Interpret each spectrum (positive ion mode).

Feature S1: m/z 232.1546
[85.029, 61] <C4H5O2+>,[99.044, 100] <C5H7O2+>,[173.081, 20] <C8H13O4+>,[232.155, 57] <C11H22NO4+ precursor>
Result: Lipid: CAR 4:0 (C11H21NO4, [M+H]+). tR 1.9 min.

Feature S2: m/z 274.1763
[84.045, 12] <C4H6NO+>,[86.097, 55] <C5H12N+>,[99.044, 6] <C5H7O2+>,[102.092, 7] <C5H12NO+>,[129.102, 8] <C6H13N2O+>,[134.081, 22] <C5H12NO3+>,[144.066, 80] <C6H10NO3+>,[161.092, 100] <C6H13N2O3+>,[174.113, 40] <C8H16NO3+>,[257.151, 6] <C12H21N2O4+>,[274.175, 17] <C12H24N3O4+ precursor>
Result: Likely formula C12H23N3O4 ([M+H]+, ion C12H24N3O4+). Likely class: Carboxylic acids and derivatives. (p = 0.95). tR 2.0 min.
Candidates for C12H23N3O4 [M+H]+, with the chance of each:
  COC(=O)C(CCC(N)=O)NC(=O)C(N)CC(C)C (in silico) (13%)
  CCC(C)C(N)C(=O)NC(CCC(N)=O)C(=O)OC (in silico) (5%)
  something else (82%)

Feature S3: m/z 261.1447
[84.045, 69] <C4H6NO+>,[86.097, 24] <C5H12N+>,[102.055, 14] <C4H8NO2+>,[110.060, 10] <C6H8NO+>,[115.076, 13] <C6H11O2+>,[116.071, 8] <C5H10NO2+>,[118.086, 100] <C5H12NO2+>,[132.102, 11] <C6H14NO2+>,[144.066, 53] <C6H10NO3+>,[162.076, 18] <C6H12NO4+>,[167.081, 7] <C8H11N2O2+>,[169.098, 15] <C8H13N2O2+>,[184.097, 14] <C9H14NO3+>,[198.112, 22] <C10H16NO3+>,[211.108, 17] <C10H15N2O3+>,[229.120, 9],[243.134, 8] <C11H19N2O4+>,[244.118, 33] <C11H18NO5+>
Result: Likely formula C11H20N2O5 ([M+H]+, ion C11H21N2O5+). Likely class: Carboxylic acids and derivatives. (p = 0.96). tR 2.0 min.

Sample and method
Sample origin: Pseudo-nitzschia cuspidata
Mass spectrometer: Q Exactive
Run details: treatment: jasmonic acid; method: Q Exactive
Data set: 220420 PcuspJA EnvMetabOrbi
MassIVE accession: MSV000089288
